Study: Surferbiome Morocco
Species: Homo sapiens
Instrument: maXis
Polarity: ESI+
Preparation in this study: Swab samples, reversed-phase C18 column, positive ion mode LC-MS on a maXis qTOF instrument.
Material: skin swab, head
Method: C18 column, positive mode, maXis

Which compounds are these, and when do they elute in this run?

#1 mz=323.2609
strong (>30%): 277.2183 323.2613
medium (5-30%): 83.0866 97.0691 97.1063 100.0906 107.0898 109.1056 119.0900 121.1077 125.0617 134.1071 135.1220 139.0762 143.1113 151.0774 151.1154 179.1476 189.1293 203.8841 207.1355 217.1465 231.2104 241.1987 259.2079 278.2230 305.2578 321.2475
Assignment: Assigned ions: 277.2183 C18H29O2+, 231.2104 C17H27+, 125.0617 C7H9O2+. Ion formula C20H35O3+; adduct and structure open. Confidence 0.93. Retention time: 7.30 min.

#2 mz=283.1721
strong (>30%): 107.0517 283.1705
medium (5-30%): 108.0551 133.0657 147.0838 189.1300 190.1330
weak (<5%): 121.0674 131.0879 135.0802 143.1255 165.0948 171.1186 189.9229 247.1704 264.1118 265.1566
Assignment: Main product ions: 189.1300 C13H17O+, 133.0657 C9H9O+, 107.0517 C7H7O+. Ion formula C19H23O2+; adduct and structure open. Confidence 1.00. Retention time: 4.38 min.
Ranked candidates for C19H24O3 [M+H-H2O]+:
- Centrolobol, Oc1ccc(CCCCC(O)CCc2ccc(O)cc2)cc1: 0.10
- something else: 0.90

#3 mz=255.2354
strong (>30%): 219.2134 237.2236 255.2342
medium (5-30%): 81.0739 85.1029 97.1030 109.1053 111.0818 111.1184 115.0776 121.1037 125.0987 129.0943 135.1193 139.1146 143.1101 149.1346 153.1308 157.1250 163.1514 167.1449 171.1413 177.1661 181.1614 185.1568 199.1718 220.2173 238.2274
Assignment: Fragments: 237.2236 C16H29O+, 219.2134 C16H27+, 97.1030 C7H13+. Ion formula C16H31O2+; adduct and structure open. Confidence 1.00. Retention time: 7.16 min.

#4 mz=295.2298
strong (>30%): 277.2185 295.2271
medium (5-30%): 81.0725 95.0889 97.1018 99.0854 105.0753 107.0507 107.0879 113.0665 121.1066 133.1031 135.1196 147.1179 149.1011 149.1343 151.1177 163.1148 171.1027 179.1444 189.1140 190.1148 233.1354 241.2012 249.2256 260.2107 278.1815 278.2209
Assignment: Assigned ions: 277.2185 C18H29O2+, 249.2256 C17H29O+, 171.1027 C9H15O3+, 163.1148 C11H15O+, 135.1196 C10H15+, 107.0879 C8H11+. Ion formula C18H31O3+; adduct and structure open. Confidence 0.99. Retention time: 4.20 min.

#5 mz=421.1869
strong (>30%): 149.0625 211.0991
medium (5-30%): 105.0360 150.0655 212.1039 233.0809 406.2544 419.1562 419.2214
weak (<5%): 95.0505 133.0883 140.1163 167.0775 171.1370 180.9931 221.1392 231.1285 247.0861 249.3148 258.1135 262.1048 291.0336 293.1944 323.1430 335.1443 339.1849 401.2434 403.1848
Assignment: Peaks explained: 211.0991 C11H15O4+, 149.0625 C9H9O2+, 105.0360 C7H5O+. Ion formula C22H29O8+; adduct and structure open. Class: Benzene and substituted derivatives. Confidence 1.00. Retention time: 3.28 min.

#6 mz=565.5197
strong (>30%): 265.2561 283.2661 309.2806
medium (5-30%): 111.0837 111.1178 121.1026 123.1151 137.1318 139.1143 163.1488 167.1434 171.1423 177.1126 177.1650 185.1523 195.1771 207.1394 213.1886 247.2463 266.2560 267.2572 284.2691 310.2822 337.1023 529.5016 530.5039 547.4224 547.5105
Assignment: Main product ions: 309.2806 C20H37O2+, 283.2661 C18H35O2+, 265.2561 C18H33O+, 247.2463 C18H31+. Ion formula C36H69O4+; adduct and structure open. Class: Fatty Acyls. Confidence 1.00. Retention time: 7.80 min.

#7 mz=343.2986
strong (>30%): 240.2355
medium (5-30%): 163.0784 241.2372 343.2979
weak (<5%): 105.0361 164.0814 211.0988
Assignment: Assigned ions: 240.2355 C15H30NO+, 163.0784 C10H11O2+. Ion formula C19H39N2O3+; adduct and structure open. Class: Carboxylic acids and derivatives. Confidence 1.00. Retention time: 4.69 min.

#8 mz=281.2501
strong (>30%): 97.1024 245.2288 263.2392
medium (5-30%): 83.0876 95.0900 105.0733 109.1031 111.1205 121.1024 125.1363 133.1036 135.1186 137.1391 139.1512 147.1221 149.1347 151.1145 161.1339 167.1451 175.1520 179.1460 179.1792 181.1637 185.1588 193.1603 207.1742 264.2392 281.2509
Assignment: Peaks explained: 263.2392 C18H31O+, 245.2288 C18H29+, 133.1036 C10H13+, 97.1024 C7H13+. Ion formula C18H33O2+; adduct and structure open. Confidence 1.00. Retention time: 6.16 min.

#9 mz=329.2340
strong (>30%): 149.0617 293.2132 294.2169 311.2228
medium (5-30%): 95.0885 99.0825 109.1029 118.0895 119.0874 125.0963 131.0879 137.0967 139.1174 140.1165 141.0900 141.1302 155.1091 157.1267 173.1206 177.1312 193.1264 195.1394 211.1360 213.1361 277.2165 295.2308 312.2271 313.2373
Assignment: Assigned ions: 311.2228 C18H31O4+, 293.2132 C18H29O3+, 211.1360 C12H19O3+, 149.0617 C9H9O2+. Ion formula C18H33O5+; adduct and structure open. Confidence 0.98. Retention time: 4.48 min.

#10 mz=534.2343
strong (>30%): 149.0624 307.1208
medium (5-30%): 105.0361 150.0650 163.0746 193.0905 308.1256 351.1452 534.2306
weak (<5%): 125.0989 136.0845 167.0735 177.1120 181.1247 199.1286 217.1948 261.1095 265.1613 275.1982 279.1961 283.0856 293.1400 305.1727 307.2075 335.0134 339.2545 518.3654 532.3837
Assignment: Assigned ions: 307.1208 C16H19O6+, 149.0624 C9H9O2+. Ion C27H36NO10+, likely [M+NH4]+ of C27H32O10; structure open. Class: Benzene and substituted derivatives. Confidence 0.93. Retention time: 5.81 min.
Ranked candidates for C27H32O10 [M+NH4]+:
- O=C(CCCC(=O)OCCOCCOC(=O)c1ccccc1)OCCOCCOC(=O)c1ccccc1 (in silico): 0.20
- something else: 0.80

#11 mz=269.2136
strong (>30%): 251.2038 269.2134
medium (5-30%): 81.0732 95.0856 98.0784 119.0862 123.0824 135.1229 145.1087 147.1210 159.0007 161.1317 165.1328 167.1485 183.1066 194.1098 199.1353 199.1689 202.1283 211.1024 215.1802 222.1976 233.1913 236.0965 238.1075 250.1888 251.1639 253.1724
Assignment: Main product ions: 251.2038 C16H27O2+, 123.0824 C8H11O+, 95.0856 C7H11+. Ion formula C16H29O3+; adduct and structure open. Confidence 0.91. Retention time: 4.60 min.

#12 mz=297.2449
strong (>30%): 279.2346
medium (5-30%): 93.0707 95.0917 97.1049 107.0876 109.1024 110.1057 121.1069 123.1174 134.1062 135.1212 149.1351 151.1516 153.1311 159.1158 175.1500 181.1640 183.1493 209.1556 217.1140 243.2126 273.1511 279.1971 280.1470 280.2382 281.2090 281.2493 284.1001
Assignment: Assigned ions: 279.2346 C18H31O2+, 93.0707 C7H9+. Ion formula C18H33O3+; adduct and structure open. Confidence 0.99. Retention time: 4.91 min.

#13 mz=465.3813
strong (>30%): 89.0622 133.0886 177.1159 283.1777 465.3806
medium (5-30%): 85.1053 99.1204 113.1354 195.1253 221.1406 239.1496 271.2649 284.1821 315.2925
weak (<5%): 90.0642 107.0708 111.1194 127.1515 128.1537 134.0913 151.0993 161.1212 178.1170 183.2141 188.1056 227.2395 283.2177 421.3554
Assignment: Peaks explained: 315.2925 C19H39O3+, 283.1777 C12H27O7+, 195.1253 C8H19O5+. Ion C25H53O7+, likely [M+H]+ of C25H52O7; structure open. Confidence 0.98. Retention time: 6.66 min.
Ranked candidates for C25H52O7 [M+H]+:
- CCCCCCCCCCCCCOCCOCCOCCOCCOCCOCCO: 0.34
- CC(C)CCCCCCCCCCOCCOCCOCCOCCOCCOCCO: 0.13
- something else: 0.53

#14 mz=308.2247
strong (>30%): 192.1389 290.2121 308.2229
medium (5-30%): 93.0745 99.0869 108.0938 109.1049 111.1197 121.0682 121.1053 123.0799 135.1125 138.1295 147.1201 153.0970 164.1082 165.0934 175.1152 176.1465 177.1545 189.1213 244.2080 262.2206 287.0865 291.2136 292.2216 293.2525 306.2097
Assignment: Main product ions: 290.2121 C18H28NO2+, 192.1389 C12H18NO+. Ion formula C18H30NO3+; adduct and structure open. Confidence 0.93. Retention time: 5.70 min.

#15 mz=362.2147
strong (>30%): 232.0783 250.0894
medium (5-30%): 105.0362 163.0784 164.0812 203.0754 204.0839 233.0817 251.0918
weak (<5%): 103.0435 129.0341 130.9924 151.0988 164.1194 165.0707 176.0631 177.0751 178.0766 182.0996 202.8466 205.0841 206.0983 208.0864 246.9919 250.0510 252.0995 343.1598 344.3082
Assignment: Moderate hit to Octocrylene, CCCCC(CC)COC(=O)C(C#N)=C(c1ccccc1)c1ccccc1; C24H27NO2 as [M+H]+. The formula is firmer than the structure. Retention time: 7.33 min.
